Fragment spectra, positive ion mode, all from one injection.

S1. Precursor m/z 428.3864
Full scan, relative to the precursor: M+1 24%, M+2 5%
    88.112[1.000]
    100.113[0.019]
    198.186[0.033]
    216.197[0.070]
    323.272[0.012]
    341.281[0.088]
Best formula C24H49N3O3 as [M+H]+; not identified further. Elutes at 0.7 min. Collision energy 30.
Fragment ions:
88.112 C5H14N+
216.197 C12H26NO2+
341.281 C19H37N2O3+ loss of C5H13N

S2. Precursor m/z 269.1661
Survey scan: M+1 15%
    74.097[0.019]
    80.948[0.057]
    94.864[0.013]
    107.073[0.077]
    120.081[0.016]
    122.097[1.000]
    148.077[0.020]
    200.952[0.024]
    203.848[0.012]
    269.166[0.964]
Likely formula C17H20N2O ([M+H]+, ion C17H21N2O+). Elutes at 0.7 min. Collision energy 30.
Fragment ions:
122.097 C8H12N+
269.166 precursor

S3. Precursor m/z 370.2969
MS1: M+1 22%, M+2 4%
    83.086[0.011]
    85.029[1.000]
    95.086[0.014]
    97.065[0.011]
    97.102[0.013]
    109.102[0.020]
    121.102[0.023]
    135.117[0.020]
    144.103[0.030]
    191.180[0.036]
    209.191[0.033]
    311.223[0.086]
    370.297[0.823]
CAR 14:1, C21H39NO4, [M+H]+; acylcarnitine by its class-specific fragments. The chain is known only by its carbons and double bonds. Elutes at 0.8 min. Collision energy 30.
Fragment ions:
85.029 C4H5O2+
311.223 C18H31O4+ loss of C3H9N
370.297 precursor

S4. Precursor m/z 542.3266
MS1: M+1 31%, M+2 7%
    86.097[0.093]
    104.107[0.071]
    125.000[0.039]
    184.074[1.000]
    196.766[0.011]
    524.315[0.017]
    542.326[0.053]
LPC 20:5, C28H48NO7P, [M+H]+; lysophosphatidylcholine by its class-specific fragments. Elutes at 0.8 min. Collision energy 30.
Fragment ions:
86.097 C5H12N+
104.107 C5H14NO+
184.074 C5H15NO4P+
542.326 precursor

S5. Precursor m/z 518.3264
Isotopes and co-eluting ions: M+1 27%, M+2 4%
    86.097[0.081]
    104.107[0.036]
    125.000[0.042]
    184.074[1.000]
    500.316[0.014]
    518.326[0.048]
[M+H]+ of LPC 18:3, C26H48NO7P (rule-based lipid annotation). Elutes at 0.8 min. Collision energy 30.
Fragment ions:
86.097 C5H12N+
125.000 C2H6O4P+
184.074 C5H15NO4P+
518.326 precursor

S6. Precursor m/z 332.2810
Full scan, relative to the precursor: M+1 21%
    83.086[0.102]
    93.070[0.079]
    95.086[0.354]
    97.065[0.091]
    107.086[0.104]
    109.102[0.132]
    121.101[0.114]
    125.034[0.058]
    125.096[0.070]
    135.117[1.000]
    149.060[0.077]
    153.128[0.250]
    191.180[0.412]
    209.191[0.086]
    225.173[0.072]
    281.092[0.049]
The ion is C18H38NO4+. Elutes at 0.8 min. Collision energy 30.
Fragment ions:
83.086 C6H11+
93.070 C7H9+
95.086 C7H11+
97.065 C6H9O+
107.086 C8H11+
109.102 C8H13+
121.101 C9H13+
125.096 C8H13O+
135.117 C10H15+
153.128 C10H17O+

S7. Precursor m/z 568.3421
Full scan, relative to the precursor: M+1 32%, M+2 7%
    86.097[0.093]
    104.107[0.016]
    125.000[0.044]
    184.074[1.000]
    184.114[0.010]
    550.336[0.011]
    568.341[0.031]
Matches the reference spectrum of LPC 22:6: C30H50NO7P, ion [M+H]+. Elutes at 1.0 min. Collision energy 30.
Fragment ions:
86.097 C5H12N+
104.107 C5H14NO+
125.000 C2H6O4P+
184.074 C5H15NO4P+
568.341 precursor

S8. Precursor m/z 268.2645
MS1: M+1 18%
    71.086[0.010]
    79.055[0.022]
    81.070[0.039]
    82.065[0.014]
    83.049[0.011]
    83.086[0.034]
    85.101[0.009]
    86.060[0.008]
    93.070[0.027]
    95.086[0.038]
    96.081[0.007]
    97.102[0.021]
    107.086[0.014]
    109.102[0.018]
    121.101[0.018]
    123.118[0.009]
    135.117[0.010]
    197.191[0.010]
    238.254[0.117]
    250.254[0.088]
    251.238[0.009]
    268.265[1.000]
The ion is C17H34NO+. Elutes at 1.0 min. Collision energy 30.
Fragment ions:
71.086 C5H11+
79.055 C6H7+
81.070 C6H9+
82.065 C5H8N+
83.049 C5H7O+
83.086 C6H11+
85.101 C6H13+
86.060 C4H8NO+
93.070 C7H9+
95.086 C7H11+
96.081 C6H10N+
97.102 C7H13+
107.086 C8H11+
109.102 C8H13+
121.101 C9H13+
123.118 C9H15+
135.117 C10H15+
197.191 C13H25O+ loss of C4H9N
238.254 C16H32N+ loss of CH2O
250.254 C17H32N+ loss of H2O
251.238 C17H31O+ loss of NH3
268.265 precursor

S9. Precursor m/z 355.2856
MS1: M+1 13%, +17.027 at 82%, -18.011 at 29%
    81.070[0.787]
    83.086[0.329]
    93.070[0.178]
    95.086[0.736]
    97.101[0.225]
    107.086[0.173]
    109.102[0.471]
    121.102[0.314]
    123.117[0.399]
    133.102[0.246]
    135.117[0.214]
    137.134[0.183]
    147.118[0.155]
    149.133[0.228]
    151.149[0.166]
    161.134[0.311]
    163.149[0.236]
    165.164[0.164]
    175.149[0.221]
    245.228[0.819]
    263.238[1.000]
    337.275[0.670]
The ion is C21H39O4+. Elutes at 1.1 min. Collision energy 30.
Fragment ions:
81.070 C6H9+
83.086 C6H11+
93.070 C7H9+
95.086 C7H11+
97.101 C7H13+
107.086 C8H11+
109.102 C8H13+
121.102 C9H13+
123.117 C9H15+
133.102 C10H13+
135.117 C10H15+
137.134 C10H17+
147.118 C11H15+
149.133 C11H17+
151.149 C11H19+
161.134 C12H17+
163.149 C12H19+
165.164 C12H21+
175.149 C13H19+
245.228 C18H29+
263.238 C18H31O+ loss of C3H8O3
337.275 C21H37O3+ loss of H2O

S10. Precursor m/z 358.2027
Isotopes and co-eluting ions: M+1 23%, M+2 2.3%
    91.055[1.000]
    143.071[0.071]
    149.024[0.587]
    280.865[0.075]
The ion is C21H28NO4+. Elutes at 1.1 min. Collision energy 30.
Fragment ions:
91.055 C7H7+
143.071 C7H11O3+
149.024 C8H5O3+

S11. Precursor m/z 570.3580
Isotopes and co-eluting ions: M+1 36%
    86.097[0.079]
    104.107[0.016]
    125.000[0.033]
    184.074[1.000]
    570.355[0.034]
The ion is C30H53NO7P+. Class: Glycerophospholipids. Elutes at 1.2 min. Collision energy 30.
Fragment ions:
86.097 C5H12N+
184.074 C5H15NO4P+
570.355 precursor

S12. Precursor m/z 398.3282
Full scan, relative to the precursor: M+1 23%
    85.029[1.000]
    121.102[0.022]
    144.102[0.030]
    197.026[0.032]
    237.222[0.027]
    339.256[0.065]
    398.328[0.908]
CAR 16:1, C23H43NO4, [M+H]+; acylcarnitine by its class-specific fragments. Elutes at 1.2 min. Collision energy 30.
Fragment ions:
85.029 C4H5O2+
398.328 precursor

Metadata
Instrument: Thermo Q Exactive Plus Orbitrap
Sample: run type: pooled QC; method: CSH, positive mode; material: Jejunum
Dataset: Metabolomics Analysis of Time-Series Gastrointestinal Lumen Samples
